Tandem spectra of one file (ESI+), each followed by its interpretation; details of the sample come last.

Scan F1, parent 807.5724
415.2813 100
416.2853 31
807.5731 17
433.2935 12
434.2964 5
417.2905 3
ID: Composition C48H80NaO8+; not identified further. RT = 438 s

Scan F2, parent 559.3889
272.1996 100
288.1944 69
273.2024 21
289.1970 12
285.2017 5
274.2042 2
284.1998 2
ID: Not annotated. RT = 433 s

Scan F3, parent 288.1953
288.1960 100 (C18H26NO2+ (precursor))
159.0680 31
162.0543 7 (C9H8NO2+ (loss of C9H18))
172.0743 7 (C11H10NO+ (loss of C7H16O))
186.0909 7 (C12H12NO+ (loss of C6H14O))
160.0704 4
144.0438 2 (C9H6NO+ (loss of C9H20O))
173.0816 2
214.1206 2 (C14H16NO+ (loss of C4H10O))
286.1794 2
175.0617 2
158.0588 1 (C10H8NO+ (loss of C8H18O))
270.1828 1 (C18H24NO+ (loss of H2O))
200.1044 1 (C13H14NO+ (loss of C5H12O))
188.0695 1 (C11H10NO2+ (loss of C7H16))
130.0654 1 (C9H8N+ (loss of C9H18O2))
228.1362 1 (C15H18NO+ (loss of C3H8O))
215.1255 1
176.0680 1
187.0931 1
242.1530 1 (C16H20NO+ (loss of C2H6O))
ID: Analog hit: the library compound | CCCCCCCCCc1c(C)c(O)c2ccccc2[n+]1[O-] | [M+H]+ | delta -14.0157 | -CH2. Ion C18H26NO2+, neutral C18H25NO2. Suggests one CH2 fewer (demethylated form or lower homolog). The scaffold is a hypothesis. Co-elutes with F2, which gives this ion as a fragment: possibly formed in the source. RT = 435 s

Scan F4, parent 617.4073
320.1993 100
321.2020 27
322.2169 20 (C22H28NO+)
298.2163 18
323.2182 3
617.4069 3 (C40H54N2NaO2+ (precursor))
322.2733 3
299.2189 2
ID: Composition C40H54N2NaO2+; not identified further. Class: Prenol lipids. RT = 454 s

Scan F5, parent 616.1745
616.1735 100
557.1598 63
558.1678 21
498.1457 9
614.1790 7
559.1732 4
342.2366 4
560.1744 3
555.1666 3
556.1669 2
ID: No confident match or formula. RT = 429 s

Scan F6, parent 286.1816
286.1816 100 (C18H24NO2+ (precursor))
175.0626 40
284.2025 32
159.0680 18
172.0756 14 (C11H10NO+ (loss of C7H14O))
146.0597 14 (C9H8NO+ (loss of C9H16O))
198.0931 13
284.1730 12
174.0544 10 (C10H8NO2+ (loss of C8H16))
188.0735 10
183.0683 9
184.0754 7 (C12H10NO+ (loss of C6H14O))
147.0673 6
158.0630 6
176.0712 5 (C10H10NO2+ (loss of C8H14))
186.0534 5 (C11H8NO2+ (loss of C7H16))
199.1023 5
162.0524 5
202.0873 5 (C12H12NO2+ (loss of C6H12))
156.0818 4 (C11H10N+ (loss of C7H14O2))
160.0724 4
213.1145 4
132.0489 4
185.0853 4
158.9662 4
ID: Likely formula C18H23NO2 ([M+H]+, ion C18H24NO2+). Class: Quinolines and derivatives. RT = 421 s.
Candidates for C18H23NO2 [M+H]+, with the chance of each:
  1-hydroxy-2-(non-1-en-1-yl)quinolin-4-one, CCCCCCCC=Cc1cc(=O)c2ccccc2n1O 40%
  1-hydroxy-3-methyl-2-[(E)-oct-2-enyl]quinolin-4-one, CCCCCC=CCc1c(C)c(=O)c2ccccc2n1O 18%
  not listed 42%

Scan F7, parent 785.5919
357.2793 100 (C24H37O2+)
358.2822 25
375.2894 15 (C24H39O3+)
785.5897 14 (C48H81O8+ (precursor))
339.2686 6 (C24H35O+)
215.1784 6 (C16H23+)
376.2921 5
195.1389 5 (C12H19O2+)
359.2860 4
321.2583 4
175.1474 4
247.1687 3
163.1469 3
189.1647 3
221.1524 3
767.5815 3
243.2112 3
135.1167 3
181.1212 3
147.1158 3
229.1934 2
161.1327 2
167.1050 2
275.2009 2
149.1324 2
ID: Composition C48H81O8+; not identified further. RT = 438 s.
Candidates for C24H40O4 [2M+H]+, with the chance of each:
  ChenoDeoxyCholic acid, CC(CCC(=O)O)C1CCC2C3C(O)CC4CC(O)CCC4(C)C3CCC12C 30%
  Hyodeoxycholic acid, CC(CCC(=O)O)C1CCC2C3CC(O)C4CC(O)CCC4(C)C3CCC12C 6%
  not listed 64%

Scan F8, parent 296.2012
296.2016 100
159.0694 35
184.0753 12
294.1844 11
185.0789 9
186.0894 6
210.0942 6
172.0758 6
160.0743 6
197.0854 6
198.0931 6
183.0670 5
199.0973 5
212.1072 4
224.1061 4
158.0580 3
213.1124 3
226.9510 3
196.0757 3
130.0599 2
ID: Unknown. RT = 442 s

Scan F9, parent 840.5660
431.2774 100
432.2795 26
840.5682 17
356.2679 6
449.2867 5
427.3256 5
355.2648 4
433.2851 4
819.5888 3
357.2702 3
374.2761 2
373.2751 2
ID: Unknown. RT = 380 s

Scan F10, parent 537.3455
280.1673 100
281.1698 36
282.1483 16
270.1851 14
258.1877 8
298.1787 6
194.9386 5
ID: Unknown. RT = 402 s

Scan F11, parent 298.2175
298.2179 100 (C20H28NO+ (precursor))
159.0683 31
172.0759 28 (C11H10NO+ (loss of C9H18))
173.0816 5
184.0750 5 (C12H10NO+ (loss of C8H18))
160.0721 4
296.2009 4
185.0823 3
186.0903 3 (C12H12NO+ (loss of C8H16))
198.0908 2 (C13H12NO+ (loss of C7H16))
200.1049 1 (C13H14NO+ (loss of C7H14))
282.2789 1
158.0591 1 (C10H8NO+ (loss of C10H20))
199.0973 1
168.0802 1
ID: Level 3: C20H27NO | [M+H]+ | CCCCCCCCC=CCc1cc(=O)c2ccccc2[nH]1 or isomer Branching and double-bond position are not determined by this spectrum. RT = 452 s

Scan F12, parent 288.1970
288.1972 100 (C18H26NO2+ (precursor))
175.0634 24
286.2172 24
188.0711 5 (C11H10NO2+ (loss of C7H16))
159.0678 5
176.0675 3
172.0748 2 (C11H10NO+ (loss of C7H16O))
147.0667 1
286.1819 1
146.0609 1
189.0765 1
160.0721 1
173.0801 1
202.0896 1
162.0561 1
190.0802 1
ID: Composition C18H26NO2+; not identified further. Class: Quinolines and derivatives. RT = 465 s

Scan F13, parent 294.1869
172.0752 100 (C11H10NO+ (loss of C9H14))
159.0671 92
184.0742 36 (C12H10NO+ (loss of C8H14))
173.0823 20
210.0918 17 (C14H12NO+ (loss of C6H12))
185.0807 14
200.1037 12
198.0917 9 (C13H12NO+ (loss of C7H12))
160.0735 8
186.0916 7 (C12H12NO+ (loss of C8H12))
158.9681 7
199.1008 7
224.1052 7 (C15H14NO+ (loss of C5H10))
ID: Level 4: C20H23NO | [M+H]+. RT = 457 s

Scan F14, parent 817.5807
355.2621 100 (C24H35O2+)
817.5823 40 (C48H81O10+ (precursor))
373.2729 38 (C24H37O3+)
356.2671 30
374.2789 11
799.5694 11 (C48H79O9+ (loss of H2O))
391.2854 10 (C24H39O4+)
245.1505 8 (C16H21O2+)
337.2554 7 (C17H37O6+)
319.2445 5
800.5767 5
213.1625 4
199.1539 4
357.2646 4
149.1300 3
147.1179 3
201.1585 3
375.2838 3
801.5797 3
159.1140 3
338.2578 3
161.1357 3
246.1635 3
781.5527 3
392.2777 2
ID: Ion formula probably C48H81O10+. RT = 380 s

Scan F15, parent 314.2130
314.2136 100 (C20H28NO2+ (precursor))
159.0688 25
172.0762 12 (C11H10NO+ (loss of C9H18O))
158.0600 8 (C10H8NO+ (loss of C10H20O))
162.0546 6 (C9H8NO2+ (loss of C11H20))
184.0753 5 (C12H10NO+ (loss of C8H18O))
160.0748 5
175.0626 4
212.1075 4 (C14H14NO+ (loss of C6H14O))
173.0766 3
186.0912 3 (C12H12NO+ (loss of C8H16O))
188.0705 3 (C11H10NO2+ (loss of C9H18))
183.0687 3
132.0441 2 (C8H6NO+ (loss of C12H22O))
198.0921 2 (C13H12NO+ (loss of C7H16O))
202.0832 2
130.0666 2
210.0880 2
146.0600 2 (C9H8NO+ (loss of C11H20O))
296.2007 2 (C20H26NO+ (loss of H2O))
240.1394 2 (C16H18NO+ (loss of C4H10O))
199.0984 1
174.0538 1 (C10H8NO2+ (loss of C10H20))
216.1019 1 (C13H14NO2+ (loss of C7H14))
196.0767 1
185.0778 1
163.0596 1
189.0733 1
224.1059 1
200.1040 1
282.1927 1
171.0690 1
227.1231 1
297.2077 1
146.0217 1
168.0834 1
ID: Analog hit: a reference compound | CCCCCC=CCc1c(C)c(O)c2ccccc2[n+]1[O-] | [M+H]+ | delta +28.0313 | +C2H4. That gives C20H27NO2 ([M+H]+). The formula is firmer than the structure. RT = 456 s

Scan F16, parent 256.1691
159.0679 100
172.0750 49 (C11H10NO+ (loss of C6H12))
256.1693 42 (C17H22NO+ (precursor))
184.0748 14 (C12H10NO+ (loss of C5H12))
160.0719 11
173.0803 11
175.0629 9
185.0815 8
186.0901 5 (C12H12NO+ (loss of C5H10))
130.0642 3
158.0591 3
146.0588 3
176.0641 2
ID: Composition C17H22NO+; not identified further. Class: Quinolines and derivatives. RT = 401 s

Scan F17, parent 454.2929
313.2720 100 (C19H37O3+ (loss of C2H8NO4P))
454.2929 25 (C21H45NO7P+ (precursor))
314.2745 22
282.2781 17 (C18H36NO+ (loss of C3H9O6P))
436.2789 16 (C21H43NO6P+ (loss of H2O))
393.2399 6 (C19H38O6P+ (loss of C2H7NO))
216.0646 4
315.2787 4
437.2868 3
257.2458 3
198.0472 3
155.0087 3
283.2769 3
438.2856 3
173.0179 3
ID: Fragments are those of a lysophosphatidylethanolamine. Mass fits LPE 16:0, C21H44NO7P, as [M+H]+. RT = 468 s

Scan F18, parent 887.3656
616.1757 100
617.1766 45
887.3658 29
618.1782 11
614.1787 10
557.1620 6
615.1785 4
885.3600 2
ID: No confident match or formula. RT = 430 s

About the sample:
Source given for the study: Mus musculus
Instrument: maXis 4G
Study design: A small example dataset for GNPS molecular networking combining metabolite extracts from diseased human lung tissue and from microbial isolates. It focuses on visualizing quinolone metabolites. No controlled intervention is designed.
Material: microbial isolate extract
Dataset: Subset of metabolome from diseased human lung for protocol example
